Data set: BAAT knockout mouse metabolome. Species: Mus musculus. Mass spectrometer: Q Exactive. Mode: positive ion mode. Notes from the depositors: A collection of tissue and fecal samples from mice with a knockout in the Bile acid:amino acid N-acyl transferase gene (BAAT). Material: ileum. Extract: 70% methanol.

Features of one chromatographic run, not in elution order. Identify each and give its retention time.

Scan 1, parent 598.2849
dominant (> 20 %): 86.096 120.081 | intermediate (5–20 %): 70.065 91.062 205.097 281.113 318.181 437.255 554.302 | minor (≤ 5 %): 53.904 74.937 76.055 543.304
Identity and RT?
Likely formula C30H39N5O8 ([M+H]+, ion C30H40N5O8+). Class: Polypeptides. RT 4.7 min.
Peak assignments: 70.065 C4H8N+; 86.096 C5H12N+; 120.081 C8H10N+; 205.097 C11H13N2O2+; 281.113 C13H17N2O5+; 318.181 C17H24N3O3+; 437.255 C25H33N4O3+ (C5H7NO5 lost)
Structure candidates for C30H39N5O8 [M+H]+, most likely first: CC(C)CC(NC(=O)CNC(=O)C(N)Cc1ccccc1)C(=O)NC(Cc1ccccc1)C(=O)NC(CC(=O)O)C(=O)O (in silico) 0.17; other 0.83

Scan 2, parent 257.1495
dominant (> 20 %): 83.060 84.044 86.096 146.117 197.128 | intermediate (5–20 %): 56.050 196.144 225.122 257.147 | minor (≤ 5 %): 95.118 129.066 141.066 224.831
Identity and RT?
Composition C12H21N2O4+; not identified further. Class: Carboxylic acids and derivatives. RT 3.7 min.
Peak assignments: 56.050 C3H6N+; 83.060 C4H7N2+ (C8H14O4 lost); 84.044 C4H6NO+ (C8H15NO3 lost); 86.096 C5H12N+ (C7H9NO4 lost); 146.117 C7H16NO2+ (C5H5NO2 lost); 197.128 C10H17N2O2+ (C2H4O2 lost); 225.122 C11H17N2O3+ (CH4O lost); 257.147 C12H21N2O4+ (precursor)
Structure candidates for C12H20N2O4 [M+H]+, most likely first: Pyroglutamylleucine methyl ester, COC(=O)C(CC(C)C)NC(=O)C1CCC(=O)N1 0.18; other 0.82

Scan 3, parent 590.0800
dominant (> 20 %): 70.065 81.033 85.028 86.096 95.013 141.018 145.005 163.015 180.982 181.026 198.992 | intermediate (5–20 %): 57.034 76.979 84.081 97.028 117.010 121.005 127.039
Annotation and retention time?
Composition C18H31Cl3NO14+; not identified further. RT 3.9 min.
Peak assignments: 57.034 C3H5O+; 76.979 C2H2ClO+; 81.033 C5H5O+; 85.028 C4H5O2+; 95.013 C5H3O2+; 97.028 C5H5O2+; 117.010 C5H6ClO+; 121.005 C4H6ClO2+; 127.039 C6H7O3+; 141.018 C6H5O4+; 145.005 C6H6ClO2+; 163.015 C6H8ClO3+; 180.982 C6H7Cl2O2+; 181.026 C6H10ClO4+; 198.992 C6H9Cl2O3+

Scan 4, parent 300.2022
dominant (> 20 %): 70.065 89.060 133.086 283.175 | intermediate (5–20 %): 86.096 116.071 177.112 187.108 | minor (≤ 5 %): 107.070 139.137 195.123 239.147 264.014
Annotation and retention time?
Composition C12H30NO7+; not identified further. RT 3.6 min.
Peak assignments: 89.060 C4H9O2+; 133.086 C6H13O3+ (C6H17NO4 lost); 283.175 C12H27O7+ (NH3 lost)

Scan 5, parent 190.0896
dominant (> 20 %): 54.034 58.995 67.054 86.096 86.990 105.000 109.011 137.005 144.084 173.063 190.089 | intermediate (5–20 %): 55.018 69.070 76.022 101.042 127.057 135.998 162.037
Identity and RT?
Likely formula C8H15NO2S ([M+H]+, ion C8H16NO2S+). RT 3.8 min.
Peak assignments: 54.034 C3H4N+ (C5H12O2S lost); 55.018 C3H3O+ (C5H13NOS lost); 58.995 C2H3S+ (C6H13NO2 lost); 67.054 C5H7+ (C3H9NO2S lost); 69.070 C5H9+ (C3H7NO2S lost); 76.022 C2H6NS+ (C6H10O2 lost); 86.096 C5H12N+ (C3H4O2S lost); 86.990 C3H3OS+ (C5H13NO lost); 101.042 C5H9S+ (C3H7NO2 lost); 105.000 C3H5O2S+ (C5H11N lost); 109.011 C6H5S+ (C2H11NO2 lost); 127.057 C7H11S+ (CH5NO2 lost); 144.084 C7H14NS+ (CH2O2 lost); 173.063 C8H13O2S+ (NH3 lost); 190.089 C8H16NO2S+ (precursor)
Structure candidates for C8H15NO2S [M+H]+, most likely first: 2-(2-methylpropyl)-1,3-thiazolidine-4-carboxylic acid, CC(C)CC1NC(C(=O)O)CS1 0.35; 2-butyl-1,3-thiazolidine-4-carboxylic acid, CCCCC1NC(C(=O)O)CS1 0.17; 2-butan-2-yl-1,3-thiazolidine-4-carboxylic acid, CCC(C)C1NC(C(=O)O)CS1 0.03; other 0.45

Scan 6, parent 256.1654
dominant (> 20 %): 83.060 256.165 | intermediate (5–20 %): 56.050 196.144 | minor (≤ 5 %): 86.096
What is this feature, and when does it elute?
Best ion formula, uncertain: C12H22N3O3+. RT 3.7 min.
Peak assignments: 56.050 C3H6N+; 83.060 C4H7N2+ (C8H15NO3 lost); 196.144 C10H18N3O+ (C2H4O2 lost); 256.165 C12H22N3O3+ (precursor)

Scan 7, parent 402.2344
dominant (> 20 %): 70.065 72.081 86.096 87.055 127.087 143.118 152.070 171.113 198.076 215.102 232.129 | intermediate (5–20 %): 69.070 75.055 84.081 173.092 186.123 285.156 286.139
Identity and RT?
Likely formula C17H31N5O6 ([M+H]+, ion C17H32N5O6+). RT 3.7 min.
Peak assignments: 69.070 C5H9+; 70.065 C4H8N+; 72.081 C4H10N+; 75.055 C2H7N2O+; 84.081 C5H10N+; 86.096 C5H12N+; 87.055 C3H7N2O+; 127.087 C6H11N2O+; 143.118 C7H15N2O+; 152.070 C8H10NO2+; 171.113 C8H15N2O2+; 173.092 C7H13N2O3+; 186.123 C8H16N3O2+; 198.076 C9H12NO4+; 215.102 C9H15N2O4+ (C8H17N3O2 lost); 232.129 C9H18N3O4+ (C8H14N2O2 lost); 285.156 C12H21N4O4+ (C5H11NO2 lost); 286.139 C12H20N3O5+ (C5H12N2O lost)
Structure candidates for C17H31N5O6 [M+H]+, most likely first: CCC(C)C(NC(=O)CN)C(=O)NC(CC(N)=O)C(=O)NC(C(=O)O)C(C)C (in silico) 0.09; CC(C)CC(NC(=O)CN)C(=O)NC(CC(N)=O)C(=O)NC(C(=O)O)C(C)C (in silico) 0.05; other 0.86

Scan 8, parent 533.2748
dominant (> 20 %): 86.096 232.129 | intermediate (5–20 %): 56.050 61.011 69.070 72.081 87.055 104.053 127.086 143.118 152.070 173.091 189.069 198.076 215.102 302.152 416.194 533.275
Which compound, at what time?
Likely formula C22H40N6O7S ([M+H]+, ion C22H41N6O7S+). Class: Carboxylic acids and derivatives. RT 4.1 min.
Peak assignments: 56.050 C3H6N+; 61.011 C2H5S+; 69.070 C5H9+; 72.081 C4H10N+; 86.096 C5H12N+; 87.055 C3H7N2O+; 104.053 C4H10NS+; 127.086 C6H11N2O+; 143.118 C7H15N2O+; 152.070 C8H10NO2+; 173.091 C7H13N2O3+; 198.076 C9H12NO4+; 215.102 C9H15N2O4+; 232.129 C9H18N3O4+; 302.152 C13H24N3O3S+; 533.275 C22H41N6O7S+ (precursor)
Structure candidates for C22H40N6O7S [M+H]+, most likely first: CCC(C)C(NC(=O)CNC(=O)C(N)CCSC)C(=O)NC(CC(N)=O)C(=O)NC(C(=O)O)C(C)C (in silico) 0.17; other 0.83

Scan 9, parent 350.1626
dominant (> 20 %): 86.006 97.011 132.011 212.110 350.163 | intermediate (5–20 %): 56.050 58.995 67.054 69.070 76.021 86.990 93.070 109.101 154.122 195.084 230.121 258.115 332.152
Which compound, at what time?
Likely formula C15H27NO6S ([M+H]+, ion C15H28NO6S+). RT 4.0 min.
Peak assignments: 56.050 C3H6N+; 58.995 C2H3S+; 67.054 C5H7+; 69.070 C5H9+; 76.021 C2H6NS+; 86.006 C3H4NS+; 86.990 C3H3OS+; 93.070 C7H9+; 97.011 C5H5S+; 109.101 C8H13+; 132.011 C4H6NO2S+; 154.122 C9H16NO+ (C6H12O5S lost); 212.110 C11H18NOS+ (C4H10O5 lost); 230.121 C11H20NO2S+ (C4H8O4 lost); 258.115 C12H20NO3S+ (C3H8O3 lost); 332.152 C15H26NO5S+ (H2O lost); 350.163 C15H28NO6S+ (precursor)
Structure candidates for C15H27NO6S [M+H]+, most likely first: O=C(CCCCCCCC1NC(C(=O)O)CS1)OCC(O)CO (in silico) 0.22; other 0.78

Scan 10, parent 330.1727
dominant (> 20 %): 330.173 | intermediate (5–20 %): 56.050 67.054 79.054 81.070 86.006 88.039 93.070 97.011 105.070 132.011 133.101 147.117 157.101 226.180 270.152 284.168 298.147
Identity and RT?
Likely formula C16H27NO4S ([M+H]+, ion C16H28NO4S+). RT 5.6 min.
Peak assignments: 56.050 C3H6N+; 67.054 C5H7+; 79.054 C6H7+; 81.070 C6H9+; 86.006 C3H4NS+; 88.039 C3H6NO2+; 93.070 C7H9+; 97.011 C5H5S+; 105.070 C8H9+; 132.011 C4H6NO2S+ (C12H22O2 lost); 133.101 C10H13+ (C6H15NO4S lost); 147.117 C11H15+ (C5H13NO4S lost); 157.101 C12H13+ (C4H15NO4S lost); 226.180 C13H24NO2+ (C3H4O2S lost); 270.152 C14H24NO2S+ (C2H4O2 lost); 284.168 C15H26NO2S+ (CH2O2 lost); 298.147 C15H24NO3S+ (CH4O lost); 330.173 C16H28NO4S+ (precursor)

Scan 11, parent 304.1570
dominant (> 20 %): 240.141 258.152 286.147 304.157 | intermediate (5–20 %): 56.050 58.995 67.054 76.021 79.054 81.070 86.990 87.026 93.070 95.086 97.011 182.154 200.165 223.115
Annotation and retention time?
Likely formula C14H25NO4S ([M+H]+, ion C14H26NO4S+). RT 4.7 min.
Peak assignments: 56.050 C3H6N+; 58.995 C2H3S+; 67.054 C5H7+; 76.021 C2H6NS+; 79.054 C6H7+; 81.070 C6H9+; 86.990 C3H3OS+; 87.026 C4H7S+; 93.070 C7H9+; 95.086 C7H11+; 97.011 C5H5S+; 182.154 C11H20NO+ (C3H6O3S lost); 200.165 C11H22NO2+ (C3H4O2S lost); 223.115 C13H19OS+ (CH7NO3 lost); 240.141 C13H22NOS+ (CH2O2 + H2O lost); 258.152 C13H24NO2S+ (CH2O2 lost); 286.147 C14H24NO3S+ (H2O lost); 304.157 C14H26NO4S+ (precursor)
Structure candidates for C14H25NO4S [M+H]+, most likely first: O=C(O)CCCCCCCCCC1NC(C(=O)O)CS1 (in silico) 0.20; other 0.80

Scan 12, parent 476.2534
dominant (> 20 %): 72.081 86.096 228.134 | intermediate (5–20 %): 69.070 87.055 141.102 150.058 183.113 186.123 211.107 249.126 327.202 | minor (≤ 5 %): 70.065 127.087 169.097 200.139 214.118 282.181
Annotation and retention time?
Likely formula C20H37N5O6S ([M+H]+, ion C20H38N5O6S+). Class: Polypeptides. RT 3.9 min.
Peak assignments: 69.070 C5H9+; 72.081 C4H10N+; 86.096 C5H12N+; 87.055 C3H7N2O+; 127.087 C6H11N2O+; 141.102 C7H13N2O+; 150.058 C5H12NO2S+; 169.097 C8H13N2O2+; 183.113 C9H15N2O2+; 186.123 C8H16N3O2+; 211.107 C10H15N2O3+; 214.118 C9H16N3O3+; 228.134 C10H18N3O3+; 282.181 C14H24N3O3+ (C6H14N2O3S lost); 327.202 C15H27N4O4+ (C5H11NO2S lost)
Structure candidates for C20H37N5O6S [M+H]+, most likely first: CCC(C)C(N)C(=O)NC(CC(N)=O)C(=O)NC(C(=O)NC(CCSC)C(=O)O)C(C)C (in silico) 0.14; other 0.86

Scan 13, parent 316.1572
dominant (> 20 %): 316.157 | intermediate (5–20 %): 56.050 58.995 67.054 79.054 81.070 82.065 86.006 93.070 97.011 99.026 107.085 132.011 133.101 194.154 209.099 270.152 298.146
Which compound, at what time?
Likely formula C15H25NO4S ([M+H]+, ion C15H26NO4S+). Class: Carboxylic acids and derivatives. RT 5.0 min.
Peak assignments: 56.050 C3H6N+; 58.995 C2H3S+; 67.054 C5H7+; 79.054 C6H7+; 81.070 C6H9+; 82.065 C5H8N+; 86.006 C3H4NS+; 93.070 C7H9+; 97.011 C5H5S+; 99.026 C5H7S+; 107.085 C8H11+; 132.011 C4H6NO2S+ (C11H20O2 lost); 133.101 C10H13+ (C5H13NO4S lost); 194.154 C12H20NO+ (C3H6O3S lost); 209.099 C12H17OS+ (C3H9NO3 lost); 270.152 C14H24NO2S+ (CH2O2 lost); 298.146 C15H24NO3S+ (H2O lost); 316.157 C15H26NO4S+ (precursor)
Structure candidates for C15H25NO4S [M+H]+, most likely first: O=C(O)CCCCCCC=CCCC1NC(C(=O)O)CS1 (in silico) 0.11; other 0.89

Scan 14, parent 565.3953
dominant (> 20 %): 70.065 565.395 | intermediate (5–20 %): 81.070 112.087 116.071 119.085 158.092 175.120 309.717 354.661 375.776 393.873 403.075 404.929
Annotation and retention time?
Composition C30H53N4O6+; not identified further. RT 4.8 min.
Peak assignments: 70.065 C4H8N+; 81.070 C6H9+; 112.087 C5H10N3+; 116.071 C5H10NO2+; 119.085 C9H11+; 158.092 C6H12N3O2+; 175.120 C6H15N4O2+; 565.395 C30H53N4O6+ (precursor)

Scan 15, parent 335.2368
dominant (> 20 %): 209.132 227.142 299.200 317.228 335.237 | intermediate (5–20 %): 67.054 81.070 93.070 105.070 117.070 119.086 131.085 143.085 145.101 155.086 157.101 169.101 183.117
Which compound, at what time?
Composition C24H31O+; not identified further. Another ion of the same compound would help confirm this. RT 5.8 min.
Peak assignments: 67.054 C5H7+; 81.070 C6H9+; 93.070 C7H9+; 105.070 C8H9+; 117.070 C9H9+; 119.086 C9H11+; 131.085 C10H11+; 143.085 C11H11+ (C13H20O lost); 145.101 C11H13+ (C13H18O lost); 155.086 C12H11+ (C12H20O lost); 157.101 C12H13+ (C12H18O lost); 169.101 C13H13+ (C11H18O lost); 183.117 C14H15+ (C10H16O lost); 209.132 C16H17+ (C8H14O lost); 227.142 C16H19O+ (C8H12 lost); 335.237 C24H31O+ (precursor)

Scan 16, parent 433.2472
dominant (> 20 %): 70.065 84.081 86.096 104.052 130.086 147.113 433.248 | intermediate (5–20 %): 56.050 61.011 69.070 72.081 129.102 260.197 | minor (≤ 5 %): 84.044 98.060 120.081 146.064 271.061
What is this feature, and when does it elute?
Likely formula C19H36N4O5S ([M+H]+, ion C19H37N4O5S+). RT 3.8 min.
Peak assignments: 56.050 C3H6N+; 61.011 C2H5S+; 69.070 C5H9+; 70.065 C4H8N+; 72.081 C4H10N+; 84.081 C5H10N+; 86.096 C5H12N+; 98.060 C5H8NO+; 104.052 C4H10NS+; 129.102 C6H13N2O+; 130.086 C6H12NO2+; 146.064 C6H12NOS+; 147.113 C6H15N2O2+; 260.197 C12H26N3O3+ (C7H11NO2S lost); 433.248 C19H37N4O5S+ (precursor)

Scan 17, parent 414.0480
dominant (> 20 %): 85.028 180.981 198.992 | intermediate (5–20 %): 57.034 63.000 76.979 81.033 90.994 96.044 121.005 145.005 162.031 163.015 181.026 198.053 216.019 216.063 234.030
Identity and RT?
Formula C12H19Cl3O8, ion [M+NH4]+. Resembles Sucralose (OCC1OC(OC2(CCl)OC(CCl)C(O)C2O)C(O)C(O)C1Cl) but not peak for peak; possibly an isomer. RT 3.9 min.
Peak assignments: 85.028 C4H5O2+; 90.994 C3H4ClO+; 121.005 C4H6ClO2+; 145.005 C6H6ClO2+; 163.015 C6H8ClO3+; 180.981 C6H7Cl2O2+; 181.026 C6H10ClO4+; 198.053 C6H13ClNO4+; 198.992 C6H9Cl2O3+; 216.019 C6H12Cl2NO3+ (C6H11ClO5 lost); 216.063 C6H15ClNO5+ (C6H8Cl2O3 lost); 234.030 C6H14Cl2NO4+ (C6H9ClO4 lost)

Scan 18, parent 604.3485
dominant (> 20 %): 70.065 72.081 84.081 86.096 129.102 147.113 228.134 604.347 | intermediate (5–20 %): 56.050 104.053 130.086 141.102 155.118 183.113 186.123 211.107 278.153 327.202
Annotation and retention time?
Likely formula C26H49N7O7S ([M+H]+, ion C26H50N7O7S+). RT 3.4 min.
Peak assignments: 56.050 C3H6N+; 70.065 C4H8N+; 72.081 C4H10N+; 84.081 C5H10N+; 86.096 C5H12N+; 104.053 C4H10NS+; 129.102 C6H13N2O+; 130.086 C6H12NO2+; 141.102 C7H13N2O+; 147.113 C6H15N2O2+; 155.118 C8H15N2O+; 183.113 C9H15N2O2+; 186.123 C8H16N3O2+; 211.107 C10H15N2O3+; 228.134 C10H18N3O3+; 327.202 C15H27N4O4+; 604.347 C26H50N7O7S+ (precursor)

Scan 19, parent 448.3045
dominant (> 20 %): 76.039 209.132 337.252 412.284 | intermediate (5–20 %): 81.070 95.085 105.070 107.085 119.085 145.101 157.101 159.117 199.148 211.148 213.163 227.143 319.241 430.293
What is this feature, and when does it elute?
Composition C26H42NO5+; not identified further. RT 5.7 min.
Peak assignments: 76.039 C2H6NO2+; 81.070 C6H9+; 95.085 C7H11+; 105.070 C8H9+; 107.085 C8H11+; 119.085 C9H11+; 145.101 C11H13+; 157.101 C12H13+; 159.117 C12H15+; 199.148 C15H19+; 209.132 C16H17+; 211.148 C16H19+; 213.163 C16H21+; 227.143 C16H19O+; 319.241 C24H31+ (C2H11NO5 lost); 337.252 C24H33O+ (C2H9NO4 lost); 412.284 C26H38NO3+ (2 H2O lost)

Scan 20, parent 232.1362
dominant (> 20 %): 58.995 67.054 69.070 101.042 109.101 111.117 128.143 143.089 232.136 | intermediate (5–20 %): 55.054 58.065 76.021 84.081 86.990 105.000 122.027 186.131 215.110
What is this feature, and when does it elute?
Likely formula C11H21NO2S ([M+H]+, ion C11H22NO2S+). RT 5.1 min.
Peak assignments: 55.054 C4H7+ (C7H15NO2S lost); 58.065 C3H8N+ (C8H14O2S lost); 58.995 C2H3S+ (C9H19NO2 lost); 67.054 C5H7+ (C6H15NO2S lost); 69.070 C5H9+ (C6H13NO2S lost); 76.021 C2H6NS+ (C9H16O2 lost); 84.081 C5H10N+ (C6H12O2S lost); 86.990 C3H3OS+ (C8H19NO lost); 101.042 C5H9S+ (C6H13NO2 lost); 105.000 C3H5O2S+ (C8H17N lost); 109.101 C8H13+ (C3H9NO2S lost); 111.117 C8H15+ (C3H7NO2S lost); 122.027 C3H8NO2S+ (C8H14 lost); 128.143 C8H18N+ (C3H4O2S lost); 143.089 C8H15S+ (C3H7NO2 lost); 186.131 C10H20NS+ (CH2O2 lost); 215.110 C11H19O2S+ (NH3 lost); 232.136 C11H22NO2S+ (precursor)
Structure candidates for C11H21NO2S [M+H]+, most likely first: 2-heptan-3-yl-1,3-thiazolidine-4-carboxylic acid, CCCCC(CC)C1NC(C(=O)O)CS1 0.29; 2-heptyl-1,3-thiazolidine-4-carboxylic acid, CCCCCCCC1NC(C(=O)O)CS1 0.18; CCCCCC(C)C1NC(C(=O)O)CS1 (in silico) 0.03; other 0.50

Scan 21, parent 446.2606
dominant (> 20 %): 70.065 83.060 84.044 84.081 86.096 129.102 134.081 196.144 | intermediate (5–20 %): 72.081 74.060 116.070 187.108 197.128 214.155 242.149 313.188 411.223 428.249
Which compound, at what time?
Likely formula C19H35N5O7 ([M+H]+, ion C19H36N5O7+). RT 3.5 min.
Peak assignments: 70.065 C4H8N+; 72.081 C4H10N+; 74.060 C3H8NO+; 83.060 C4H7N2+; 84.044 C4H6NO+; 84.081 C5H10N+; 86.096 C5H12N+; 116.070 C5H10NO2+; 129.102 C6H13N2O+; 134.081 C5H12NO3+; 187.108 C8H15N2O3+; 196.144 C10H18N3O+; 197.128 C10H17N2O2+; 214.155 C10H20N3O2+; 242.149 C11H20N3O3+; 411.223 C19H31N4O6+ (H2O + NH3 lost); 428.249 C19H34N5O6+ (H2O lost)

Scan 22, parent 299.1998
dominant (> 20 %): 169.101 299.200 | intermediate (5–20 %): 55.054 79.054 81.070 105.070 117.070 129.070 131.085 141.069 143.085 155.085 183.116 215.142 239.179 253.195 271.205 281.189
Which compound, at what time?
Composition C20H27O2+; not identified further. RT 5.8 min.
Peak assignments: 55.054 C4H7+; 79.054 C6H7+; 81.070 C6H9+; 105.070 C8H9+ (C12H18O2 lost); 117.070 C9H9+ (C11H18O2 lost); 129.070 C10H9+ (C10H18O2 lost); 131.085 C10H11+ (C10H16O2 lost); 141.069 C11H9+ (C9H18O2 lost); 143.085 C11H11+ (C9H16O2 lost); 155.085 C12H11+ (C8H16O2 lost); 169.101 C13H13+ (C7H14O2 lost); 183.116 C14H15+ (C6H12O2 lost); 215.142 C15H19O+ (C5H8O lost); 239.179 C18H23+ (C2H4O2 lost); 253.195 C19H25+ (CH2O2 lost); 271.205 C19H27O+ (CO lost); 281.189 C20H25O+ (H2O lost); 299.200 C20H27O2+ (precursor)

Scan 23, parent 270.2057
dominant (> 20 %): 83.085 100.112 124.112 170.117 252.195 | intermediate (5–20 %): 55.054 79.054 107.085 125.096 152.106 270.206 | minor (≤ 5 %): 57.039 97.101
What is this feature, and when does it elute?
Likely formula C15H27NO3 ([M+H]+, ion C15H28NO3+). RT 5.6 min.
Peak assignments: 55.054 C4H7+; 79.054 C6H7+ (C9H21NO3 lost); 83.085 C6H11+ (C9H17NO3 lost); 97.101 C7H13+ (C8H15NO3 lost); 100.112 C6H14N+ (C9H14O3 lost); 107.085 C8H11+ (C7H17NO3 lost); 124.112 C8H14N+ (C7H14O3 lost); 125.096 C8H13O+ (C7H15NO2 lost); 152.106 C9H14NO+ (C6H14O2 lost); 170.117 C9H16NO2+ (C6H12O lost); 252.195 C15H26NO2+ (H2O lost); 270.206 C15H28NO3+ (precursor)

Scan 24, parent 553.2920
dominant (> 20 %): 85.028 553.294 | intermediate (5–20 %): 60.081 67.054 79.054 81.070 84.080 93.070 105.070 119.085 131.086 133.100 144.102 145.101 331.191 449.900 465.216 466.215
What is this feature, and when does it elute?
Composition C26H46N2NaO7S+; not identified further. Another ion of the same compound would help confirm this. RT 5.6 min.
Peak assignments: 60.081 C3H10N+; 67.054 C5H7+; 79.054 C6H7+; 81.070 C6H9+; 84.080 C5H10N+; 85.028 C4H5O2+; 93.070 C7H9+; 105.070 C8H9+; 119.085 C9H11+; 131.086 C10H11+; 133.100 C10H13+; 144.102 C7H14NO2+; 145.101 C11H13+; 331.191 C15H32NaO4S+; 553.294 C26H46N2NaO7S+ (precursor)

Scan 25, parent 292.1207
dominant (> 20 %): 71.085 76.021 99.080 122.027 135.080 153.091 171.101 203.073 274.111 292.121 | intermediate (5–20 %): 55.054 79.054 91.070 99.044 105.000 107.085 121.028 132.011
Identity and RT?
Likely formula C12H21NO5S ([M+H]+, ion C12H22NO5S+). Class: Carboxylic acids and derivatives. RT 4.3 min.
Peak assignments: 55.054 C4H7+; 71.085 C5H11+; 76.021 C2H6NS+; 79.054 C6H7+; 99.044 C5H7O2+ (C7H15NO3S lost); 99.080 C6H11O+ (C6H11NO4S lost); 105.000 C3H5O2S+ (C9H17NO3 lost); 107.085 C8H11+ (C4H11NO5S lost); 121.028 C7H5O2+ (C5H17NO3S lost); 122.027 C3H8NO2S+ (C9H14O3 lost); 132.011 C4H6NO2S+ (C8H16O3 lost); 135.080 C9H11O+ (C3H11NO4S lost); 153.091 C9H13O2+ (C3H9NO3S lost); 171.101 C9H15O3+ (C3H7NO2S lost); 203.073 C9H15O3S+ (C3H7NO2 lost); 274.111 C12H20NO4S+ (H2O lost); 292.121 C12H22NO5S+ (precursor)

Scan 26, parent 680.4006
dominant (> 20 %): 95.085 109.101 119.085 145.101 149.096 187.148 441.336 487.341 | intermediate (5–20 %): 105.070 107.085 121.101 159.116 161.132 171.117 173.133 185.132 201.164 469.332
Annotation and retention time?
Likely formula C36H54O11 ([M+NH4]+, ion C36H58NO11+). RT 5.6 min.
Peak assignments: 95.085 C7H11+; 105.070 C8H9+; 107.085 C8H11+; 109.101 C8H13+; 119.085 C9H11+; 121.101 C9H13+; 145.101 C11H13+; 149.096 C10H13O+; 159.116 C12H15+; 161.132 C12H17+; 171.117 C13H15+; 173.133 C13H17+; 185.132 C14H17+; 187.148 C14H19+; 201.164 C15H21+; 441.336 C29H45O3+; 469.332 C30H45O4+; 487.341 C30H47O5+ (C6H11NO6 lost)
